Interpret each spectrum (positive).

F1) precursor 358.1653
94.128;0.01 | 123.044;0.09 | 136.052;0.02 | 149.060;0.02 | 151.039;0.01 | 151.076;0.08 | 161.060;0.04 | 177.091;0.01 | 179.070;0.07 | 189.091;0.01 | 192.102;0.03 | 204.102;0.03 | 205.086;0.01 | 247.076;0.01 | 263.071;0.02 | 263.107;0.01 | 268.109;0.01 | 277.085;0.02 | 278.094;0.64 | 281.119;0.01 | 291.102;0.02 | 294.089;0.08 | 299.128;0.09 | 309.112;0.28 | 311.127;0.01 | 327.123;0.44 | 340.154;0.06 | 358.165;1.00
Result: Composition C20H24NO5+; not identified further. Estimated probability 1.00. Retention time: 2.9 min.
Assigned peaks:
- 123.044 C7H7O2+
- 151.076 C9H11O2+
- 161.060 C10H9O2+ (C10H15NO3 lost)
- 179.070 C10H11O3+ (C10H13NO2 lost)
- 204.102 C12H14NO2+ (C8H10O3 lost)
- 278.094 C18H14O3+•
- 294.089 C18H14O4+•
- 299.128 C18H19O4+ (C2H5NO lost)
- 309.112 C19H17O4+ (CH7NO lost)
- 327.123 C19H19O5+ (CH5N lost)
- 340.154 C20H22NO4+ (H2O lost)
- 358.165 C20H24NO5+ precursor

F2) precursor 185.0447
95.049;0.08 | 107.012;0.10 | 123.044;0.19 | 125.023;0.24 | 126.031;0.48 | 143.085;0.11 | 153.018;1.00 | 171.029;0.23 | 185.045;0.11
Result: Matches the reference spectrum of Methylgallate. Formula C8H8O5, ion [M+H]+, structure COC(=O)c1cc(O)c(O)c(O)c1. Compound class: Benzenoids / Benzene and substituted derivatives. Retention time: 1.6 min.
Assigned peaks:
- 95.049 C6H7O+ (C2H2O4 lost)
- 123.044 C7H7O2+ (CH2O3 lost)
- 125.023 C6H5O3+ from *c1cc(O)c(O)c(O)c1
- 126.031 C6H6O3+•
- 153.018 C7H5O4+ (CH4O lost)
- 171.029 C7H7O5+ (CH2 lost)
- 185.045 C8H9O5+ precursor

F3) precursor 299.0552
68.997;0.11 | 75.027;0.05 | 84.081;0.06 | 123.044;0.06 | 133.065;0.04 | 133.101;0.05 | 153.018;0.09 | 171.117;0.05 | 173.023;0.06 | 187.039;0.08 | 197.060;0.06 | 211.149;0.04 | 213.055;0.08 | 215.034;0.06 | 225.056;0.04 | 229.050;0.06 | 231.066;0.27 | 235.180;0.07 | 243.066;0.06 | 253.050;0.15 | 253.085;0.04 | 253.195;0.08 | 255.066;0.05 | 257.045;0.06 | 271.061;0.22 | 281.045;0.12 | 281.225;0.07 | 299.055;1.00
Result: Formula only (level 4): ion C16H11O6+; adduct uncertain. Retention time: 3.0 min.
Assigned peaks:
- 68.997 C3HO2+
- 153.018 C7H5O4+ (C9H6O2 lost)
- 187.039 C11H7O3+ (C5H4O3 lost)
- 197.060 C13H9O2+ (C3H2O4 lost)
- 213.055 C13H9O3+ (C3H2O3 lost)
- 215.034 C12H7O4+ (C4H4O2 lost)
- 225.056 C14H9O3+ (C2H2O3 lost)
- 229.050 C13H9O4+ (C3H2O2 lost)
- 243.066 C14H11O4+ (C2O2 lost)
- 253.050 C15H9O4+ (CH2O2 lost)
- 255.066 C15H11O4+ (CO2 lost)
- 257.045 C14H9O5+ (C2H2O lost)
- 271.061 C15H11O5+ (CO lost)
- 281.045 C16H9O5+ (H2O lost)
- 299.055 C16H11O6+ precursor

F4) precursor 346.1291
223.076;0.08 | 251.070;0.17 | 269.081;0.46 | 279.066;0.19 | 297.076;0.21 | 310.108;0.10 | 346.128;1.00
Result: Composition C18H20NO6+; not identified further. Estimated probability 0.92. Retention time: 0.5 min.
Assigned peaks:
- 223.076 C15H11O2+ (C3H9NO4 lost)
- 251.070 C16H11O3+ (C2H9NO3 lost)
- 269.081 C16H13O4+ (C2H7NO2 lost)
- 279.066 C17H11O4+ (CH9NO2 lost)
- 297.076 C17H13O5+ (CH7NO lost)
- 310.108 C18H16NO4+ (2 H2O lost)
- 346.128 C18H20NO6+ precursor

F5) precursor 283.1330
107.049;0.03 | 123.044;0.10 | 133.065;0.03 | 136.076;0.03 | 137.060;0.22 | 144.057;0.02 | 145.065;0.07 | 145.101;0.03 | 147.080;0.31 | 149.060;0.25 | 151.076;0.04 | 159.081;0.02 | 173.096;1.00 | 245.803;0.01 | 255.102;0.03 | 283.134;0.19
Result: Best ion formula, uncertain: C18H19O3+. Estimated probability 0.70. Retention time: 2.6 min.
Assigned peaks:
- 123.044 C7H7O2+ (C11H12O lost)
- 137.060 C8H9O2+ (C10H10O lost)
- 145.065 C10H9O+ (C8H10O2 lost)
- 147.080 C10H11O+ (C8H8O2 lost)
- 149.060 C9H9O2+ (C9H10O lost)
- 151.076 C9H11O2+ (C9H8O lost)
- 173.096 C12H13O+ (C6H6O2 lost)
- 283.134 C18H19O3+ precursor

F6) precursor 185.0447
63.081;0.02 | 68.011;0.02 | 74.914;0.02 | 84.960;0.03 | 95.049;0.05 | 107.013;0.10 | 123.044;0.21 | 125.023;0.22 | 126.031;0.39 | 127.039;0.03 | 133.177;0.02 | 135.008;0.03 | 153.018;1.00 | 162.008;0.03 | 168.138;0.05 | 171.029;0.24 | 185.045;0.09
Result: Neutral formula C8H8O5 ([M+H]+); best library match Methylgallate, SMILES COC(=O)c1cc(O)c(O)c(O)c1. Belongs to Benzenoids / Benzene and substituted derivatives. Retention time: 1.3 min.
Assigned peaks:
- 95.049 C6H7O+ (C2H2O4 lost)
- 123.044 C7H7O2+ (CH2O3 lost)
- 125.023 C6H5O3+ from *c1cc(O)c(O)c(O)c1
- 126.031 C6H6O3+•
- 127.039 C6H7O3+ from *c1cc(O)c(O)c(O)c1
- 153.018 C7H5O4+ (CH4O lost)
- 171.029 C7H7O5+ (CH2 lost)
- 185.045 C8H9O5+ precursor

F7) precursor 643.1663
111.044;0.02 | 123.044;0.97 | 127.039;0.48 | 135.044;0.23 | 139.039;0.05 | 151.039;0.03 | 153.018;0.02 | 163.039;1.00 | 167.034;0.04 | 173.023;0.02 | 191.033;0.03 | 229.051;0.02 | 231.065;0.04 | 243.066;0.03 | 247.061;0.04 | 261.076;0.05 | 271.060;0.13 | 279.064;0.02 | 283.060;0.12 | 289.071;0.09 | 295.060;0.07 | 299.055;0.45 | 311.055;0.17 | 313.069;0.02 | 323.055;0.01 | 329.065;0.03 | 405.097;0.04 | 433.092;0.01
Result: Ion C31H31O15+, likely [M+H]+ of C31H30O15; structure open. Estimated probability 0.96. Retention time: 3.0 min.
Assigned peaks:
- 123.044 C7H7O2+
- 127.039 C6H7O3+
- 135.044 C8H7O2+
- 139.039 C7H7O3+
- 163.039 C9H7O3+
- 231.065 C13H11O4+
- 247.061 C13H11O5+
- 261.076 C14H13O5+
- 271.060 C15H11O5+
- 283.060 C16H11O5+
- 289.071 C15H13O6+
- 295.060 C17H11O5+
- 299.055 C16H11O6+
- 311.055 C17H11O6+
- 405.097 C23H17O7+

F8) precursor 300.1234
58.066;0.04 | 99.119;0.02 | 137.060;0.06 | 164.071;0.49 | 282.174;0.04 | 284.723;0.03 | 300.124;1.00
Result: Ion C17H18NO4+, likely [M+H]+ of C17H17NO4; structure open. Estimated probability 0.91. Retention time: 0.6 min.
Assigned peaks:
- 58.066 C3H8N+
- 137.060 C8H9O2+ (C9H9NO2 lost)
- 164.071 C9H10NO2+ (C8H8O2 lost)
- 300.124 C17H18NO4+ precursor
Structure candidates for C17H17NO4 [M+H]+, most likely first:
- 2,3,9,10-Tetrahydroxyberbine, Oc1cc2c(cc1O)C1Cc3ccc(O)c(O)c3CN1CC2, p=0.21
- Oc1cc2c(cc1O)CN1CCc3cc(O)c(O)cc3C1C2, p=0.15
- something else, p=0.64

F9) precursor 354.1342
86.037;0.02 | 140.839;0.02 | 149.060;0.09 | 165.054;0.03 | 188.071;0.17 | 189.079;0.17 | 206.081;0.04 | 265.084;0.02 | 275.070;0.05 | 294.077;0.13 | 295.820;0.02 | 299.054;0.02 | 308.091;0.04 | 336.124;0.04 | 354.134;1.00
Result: [M+H]+ of C20H19NO5. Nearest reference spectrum Protopine, O1COc2cc3c(cc21)CCN(C)Cc1c(ccc2c1OCO2)CC3=O; the fit is partial, so an isomer is as likely. Compound class: Alkaloids and derivatives > Protopine alkaloids. Retention time: 3.2 min.
Assigned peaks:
- 149.060 C9H9O2+
- 165.054 C9H9O3+ (C11H11NO2 lost)
- 188.071 C11H10NO2+ (C9H10O3 lost)
- 189.079 C11H11NO2+•
- 206.081 C11H12NO3+ (C9H8O2 lost)
- 275.070 C18H11O3+ (C2H9NO2 lost)
- 336.124 C20H18NO4+ (H2O lost)
- 354.134 C20H20NO5+ precursor

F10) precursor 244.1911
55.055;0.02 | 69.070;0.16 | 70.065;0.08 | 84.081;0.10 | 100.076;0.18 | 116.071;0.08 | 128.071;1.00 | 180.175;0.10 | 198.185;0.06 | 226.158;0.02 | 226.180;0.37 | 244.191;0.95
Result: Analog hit: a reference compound | CCCCCC(O)C=CCNC(C(=O)O)C(C)C | [M+H]+ | delta -14.0157 | -CH2. So [M+H]+ of C13H25NO3. The link is tentative. Retention time: 2.6 min.
Assigned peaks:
- 55.055 C4H7+ (C9H19NO3 lost)
- 69.070 C5H9+ (C8H17NO3 lost)
- 70.065 C4H8N+ (C9H18O3 lost)
- 84.081 C5H10N+ (C8H16O3 lost)
- 100.076 C5H10NO+ (C8H16O2 lost)
- 116.071 C5H10NO2+ (C8H16O lost)
- 128.071 C6H10NO2+ (C7H16O lost)
- 180.175 C12H22N+ (CH2O2 + H2O lost)
- 198.185 C12H24NO+ (CH2O2 lost)
- 226.180 C13H24NO2+ (H2O lost)
- 244.191 C13H26NO3+ precursor

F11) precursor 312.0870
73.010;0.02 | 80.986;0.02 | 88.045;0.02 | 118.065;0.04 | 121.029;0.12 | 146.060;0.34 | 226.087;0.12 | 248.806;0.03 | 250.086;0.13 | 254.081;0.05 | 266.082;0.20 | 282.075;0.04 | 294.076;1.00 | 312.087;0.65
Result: Composition C17H14NO5+; not identified further. Estimated probability 0.99. Retention time: 2.4 min.
Assigned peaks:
- 118.065 C8H8N+ (C9H6O5 lost)
- 121.029 C7H5O2+ (C10H9NO3 lost)
- 146.060 C9H8NO+ (C8H6O4 lost)
- 226.087 C14H12NO2+ (C3H2O3 lost)
- 250.086 C16H12NO2+ (CH2O3 lost)
- 254.081 C15H12NO3+ (C2H2O2 lost)
- 266.082 C16H12NO3+ (CH2O2 lost)
- 294.076 C17H12NO4+ (H2O lost)
- 312.087 C17H14NO5+ precursor

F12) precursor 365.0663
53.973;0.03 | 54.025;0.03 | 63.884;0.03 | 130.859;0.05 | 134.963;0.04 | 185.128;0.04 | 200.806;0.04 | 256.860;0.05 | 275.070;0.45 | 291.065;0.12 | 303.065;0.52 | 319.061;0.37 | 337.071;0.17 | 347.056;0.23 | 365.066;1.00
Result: Composition C20H13O7+; not identified further. Estimated probability 0.99. Retention time: 2.5 min.
Assigned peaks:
- 275.070 C18H11O3+ (C2H2O4 lost)
- 291.065 C18H11O4+ (C2H2O3 lost)
- 303.065 C19H11O4+ (CH2O3 lost)
- 319.061 C19H11O5+ (CH2O2 lost)
- 337.071 C19H13O6+ (CO lost)
- 347.056 C20H11O6+ (H2O lost)
- 365.066 C20H13O7+ precursor

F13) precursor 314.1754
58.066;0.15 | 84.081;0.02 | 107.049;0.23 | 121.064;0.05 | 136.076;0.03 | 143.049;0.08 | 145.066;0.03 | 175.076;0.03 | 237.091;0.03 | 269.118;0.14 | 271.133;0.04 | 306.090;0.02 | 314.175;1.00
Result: Formula C19H24NO3, ion [M]+. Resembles Lotusine (COc1cc2c(cc1O)CC[N+](C)(C)C2Cc1ccc(O)cc1) but not peak for peak; possibly an isomer. The spectrum does not separate it from Magnocurarine (COc1cc2c(cc1O)C(Cc1ccc(O)cc1)[N+](C)(C)CC2). Compound class: Organoheterocyclic compounds > Isoquinolines and derivatives. Retention time: 2.8 min.
Assigned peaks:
- 58.066 C3H8N+
- 107.049 C7H7O+
- 121.064 C8H9O+ (C11H15NO2 lost)
- 143.049 C10H7O+ (C9H17NO2 lost)
- 145.066 C10H9O+ (C9H15NO2 lost)
- 175.076 C11H11O2+ (C8H13NO lost)
- 237.091 C16H13O2+ (C3H11NO lost)
- 269.118 C17H17O3+ (C2H7N lost)
- 271.133 C17H19O3+ (C2H5N lost)
- 314.175 C19H24NO3+ precursor

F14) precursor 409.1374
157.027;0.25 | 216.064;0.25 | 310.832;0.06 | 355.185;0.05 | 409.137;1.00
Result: Composition C20H22N2NaO6+; not identified further. Likely class: Benzodioxanes. Another ion of the same compound would help confirm this. Estimated probability 0.92. Retention time: 3.1 min.
Assigned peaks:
- 157.027 C8H6NaO2+
- 216.064 C10H11NNaO3+ (C10H11NO3 lost)
- 409.137 C20H22N2NaO6+ precursor

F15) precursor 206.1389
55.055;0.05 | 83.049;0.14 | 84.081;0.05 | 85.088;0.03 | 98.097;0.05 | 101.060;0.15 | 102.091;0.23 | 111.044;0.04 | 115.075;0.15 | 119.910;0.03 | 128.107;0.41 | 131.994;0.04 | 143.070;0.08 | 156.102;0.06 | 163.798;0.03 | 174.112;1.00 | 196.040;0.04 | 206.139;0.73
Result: Composition C9H20NO4+; not identified further. Estimated probability 0.99. Retention time: 0.4 min.
Assigned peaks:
- 55.055 C4H7+ (C5H13NO4 lost)
- 83.049 C5H7O+ (C4H13NO3 lost)
- 84.081 C5H10N+ (C4H10O4 lost)
- 98.097 C6H12N+ (C3H8O4 lost)
- 101.060 C5H9O2+ (C4H11NO2 lost)
- 102.091 C5H12NO+ (C4H8O3 lost)
- 111.044 C6H7O2+ (C3H13NO2 lost)
- 115.075 C6H11O2+ (C3H9NO2 lost)
- 128.107 C7H14NO+ (C2H6O3 lost)
- 143.070 C7H11O3+ (C2H9NO lost)
- 156.102 C8H14NO2+ (CH6O2 lost)
- 174.112 C8H16NO3+ (CH4O lost)
- 206.139 C9H20NO4+ precursor

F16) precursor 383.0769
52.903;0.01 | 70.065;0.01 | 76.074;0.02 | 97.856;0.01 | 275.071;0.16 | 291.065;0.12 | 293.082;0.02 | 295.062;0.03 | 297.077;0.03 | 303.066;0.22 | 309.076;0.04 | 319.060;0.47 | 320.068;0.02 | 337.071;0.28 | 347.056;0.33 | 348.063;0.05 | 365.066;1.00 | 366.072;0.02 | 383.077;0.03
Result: Composition C20H15O8+; not identified further. Estimated probability 0.98. Retention time: 2.5 min.
Assigned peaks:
- 275.071 C18H11O3+ (C2H4O5 lost)
- 291.065 C18H11O4+ (C2H4O4 lost)
- 303.066 C19H11O4+ (CH4O4 lost)
- 319.060 C19H11O5+ (CH2O2 + H2O lost)
- 337.071 C19H13O6+ (CH2O2 lost)
- 347.056 C20H11O6+ (2 H2O lost)
- 365.066 C20H13O7+ (H2O lost)
- 383.077 C20H15O8+ precursor

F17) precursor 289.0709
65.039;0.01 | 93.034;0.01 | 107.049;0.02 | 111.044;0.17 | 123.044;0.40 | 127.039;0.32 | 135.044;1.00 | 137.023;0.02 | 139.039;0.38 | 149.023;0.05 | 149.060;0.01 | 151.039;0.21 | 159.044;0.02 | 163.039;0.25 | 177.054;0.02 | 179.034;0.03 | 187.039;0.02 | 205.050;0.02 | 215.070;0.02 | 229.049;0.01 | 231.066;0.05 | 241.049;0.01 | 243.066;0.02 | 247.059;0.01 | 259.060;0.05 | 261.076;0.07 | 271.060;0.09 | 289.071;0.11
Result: Level 3: related to the [M+H]+ ion of Dihydrodaidzein, O=C1c2ccc(O)cc2OCC1c1ccc(O)cc1, with +O2 (+31.9898 Da). So [M+H]+ of C15H12O6. The formula is firmer than the structure. Retention time: 3.0 min.
Assigned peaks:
- 107.049 C7H7O+ (C8H6O5 lost)
- 111.044 C6H7O2+ (C9H6O4 lost)
- 123.044 C7H7O2+ (C8H6O4 lost)
- 127.039 C6H7O3+ (C9H6O3 lost)
- 135.044 C8H7O2+ (C7H6O4 lost)
- 137.023 C7H5O3+ (C8H8O3 lost)
- 139.039 C7H7O3+ (C8H6O3 lost)
- 151.039 C8H7O3+ (C7H6O3 lost)
- 163.039 C9H7O3+ (C6H6O3 lost)
- 179.034 C9H7O4+ (C6H6O2 lost)
- 215.070 C13H11O3+ (C2H2O3 lost)
- 229.049 C13H9O4+ (C2H4O2 lost)
- 231.066 C13H11O4+ (C2H2O2 lost)
- 243.066 C14H11O4+ (CH2O2 lost)
- 259.060 C14H11O5+ (CH2O lost)
- 261.076 C14H13O5+ (CO lost)
- 271.060 C15H11O5+ (H2O lost)
- 289.071 C15H13O6+ precursor

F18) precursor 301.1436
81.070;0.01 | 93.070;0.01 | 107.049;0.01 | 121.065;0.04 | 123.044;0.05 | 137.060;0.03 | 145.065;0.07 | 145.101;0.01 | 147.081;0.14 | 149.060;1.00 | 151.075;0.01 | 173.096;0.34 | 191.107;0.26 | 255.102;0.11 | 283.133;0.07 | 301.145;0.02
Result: Composition C18H21O4+; not identified further. Estimated probability 0.99. Retention time: 2.6 min.
Assigned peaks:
- 123.044 C7H7O2+ (C11H14O2 lost)
- 145.065 C10H9O+ (C8H12O3 lost)
- 147.081 C10H11O+ (C8H10O3 lost)
- 149.060 C9H9O2+ (C9H12O2 lost)
- 173.096 C12H13O+ (C6H8O3 lost)
- 191.107 C12H15O2+ (C6H6O2 lost)
- 255.102 C16H15O3+ (C2H6O lost)
- 283.133 C18H19O3+ (H2O lost)
- 301.145 C18H21O4+ precursor

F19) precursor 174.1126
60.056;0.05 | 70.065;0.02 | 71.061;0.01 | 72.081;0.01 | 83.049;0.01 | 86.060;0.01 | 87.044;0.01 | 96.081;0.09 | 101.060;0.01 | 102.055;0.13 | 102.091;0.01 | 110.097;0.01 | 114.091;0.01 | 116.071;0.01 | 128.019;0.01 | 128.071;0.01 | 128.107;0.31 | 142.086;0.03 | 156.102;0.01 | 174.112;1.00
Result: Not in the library, but it fragments like a known compound (CCC(NC(C(=O)O)C(C)O)C(=O)O) offset by -31.9898 = -O2. Ion C8H16NO3+, neutral C8H15NO3. The formula is firmer than the structure. Co-elutes with F15, which gives this ion as a fragment: possibly formed in the source. Retention time: 0.3 min.
Assigned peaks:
- 70.065 C4H8N+ (C4H8O3 lost)
- 87.044 C4H7O2+ (C4H9NO lost)
- 96.081 C6H10N+ (C2H6O3 lost)
- 102.055 C4H8NO2+ (C4H8O lost)
- 110.097 C7H12N+ (CH2O2 + H2O lost)
- 114.091 C6H12NO+ (C2H4O2 lost)
- 116.071 C5H10NO2+ (C3H6O lost)
- 128.107 C7H14NO+ (CH2O2 lost)
- 142.086 C7H12NO2+ (CH4O lost)
- 156.102 C8H14NO2+ (H2O lost)
- 174.112 C8H16NO3+ precursor

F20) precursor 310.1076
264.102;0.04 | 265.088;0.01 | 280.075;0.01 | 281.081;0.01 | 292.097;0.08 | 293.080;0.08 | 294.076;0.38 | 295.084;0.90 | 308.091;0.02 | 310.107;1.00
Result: Composition C18H16NO4+; not identified further. Estimated probability 0.99. Retention time: 3.0 min.
Assigned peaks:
- 264.102 C17H14NO2+ (CH2O2 lost)
- 292.097 C18H14NO3+ (H2O lost)
- 293.080 C18H13O4+ (NH3 lost)
- 294.076 C17H12NO4+ (CH4 lost)
- 295.084 C17H13NO4+•
- 310.107 C18H16NO4+ precursor

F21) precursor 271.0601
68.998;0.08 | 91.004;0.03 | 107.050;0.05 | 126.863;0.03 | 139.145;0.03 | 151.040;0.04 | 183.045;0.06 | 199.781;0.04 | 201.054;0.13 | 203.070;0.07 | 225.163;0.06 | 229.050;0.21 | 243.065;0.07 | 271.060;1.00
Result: Composition C15H11O5+; not identified further. Estimated probability 0.92. Retention time: 3.0 min.
Assigned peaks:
- 68.998 C3HO2+
- 107.050 C7H7O+ (C8H4O4 lost)
- 151.040 C8H7O3+ (C7H4O2 lost)
- 183.045 C12H7O2+ (C3H4O3 lost)
- 201.054 C12H9O3+ (C3H2O2 lost)
- 229.050 C13H9O4+ (C2H2O lost)
- 243.065 C14H11O4+ (CO lost)
- 271.060 C15H11O5+ precursor

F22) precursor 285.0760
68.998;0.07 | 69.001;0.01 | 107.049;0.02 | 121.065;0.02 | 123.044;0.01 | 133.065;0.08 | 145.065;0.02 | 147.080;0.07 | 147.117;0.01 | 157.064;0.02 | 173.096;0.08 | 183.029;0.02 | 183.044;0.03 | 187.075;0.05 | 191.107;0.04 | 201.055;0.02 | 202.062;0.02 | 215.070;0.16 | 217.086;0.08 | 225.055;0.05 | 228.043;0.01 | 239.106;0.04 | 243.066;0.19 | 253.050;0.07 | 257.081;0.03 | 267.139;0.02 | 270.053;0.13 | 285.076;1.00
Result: Ion C16H13O5+, likely [M+H]+ of C16H12O5; structure open. Estimated probability 0.84. Retention time: 3.3 min.
Assigned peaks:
- 68.998 C3HO2+
- 107.049 C7H7O+ (C9H6O4 lost)
- 121.065 C8H9O+ (C8H4O4 lost)
- 123.044 C7H7O2+ (C9H6O3 lost)
- 133.065 C9H9O+ (C7H4O4 lost)
- 145.065 C10H9O+ (C6H4O4 lost)
- 157.064 C11H9O+ (C5H4O4 lost)
- 183.029 C8H7O5+ (C8H6 lost)
- 183.044 C12H7O2+ (C4H6O3 lost)
- 187.075 C12H11O2+ (C4H2O3 lost)
- 201.055 C12H9O3+ (C4H4O2 lost)
- 202.062 C12H10O3+•
- 215.070 C13H11O3+ (C3H2O2 lost)
- 225.055 C14H9O3+ (C2H4O2 lost)
- 243.066 C14H11O4+ (C2H2O lost)
- 253.050 C15H9O4+ (CH4O lost)
- 257.081 C15H13O4+ (CO lost)
- 270.053 C15H10O5+•
- 285.076 C16H13O5+ precursor

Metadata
Source given for the study: environmental samples
Acquired on: Q Exactive
Method: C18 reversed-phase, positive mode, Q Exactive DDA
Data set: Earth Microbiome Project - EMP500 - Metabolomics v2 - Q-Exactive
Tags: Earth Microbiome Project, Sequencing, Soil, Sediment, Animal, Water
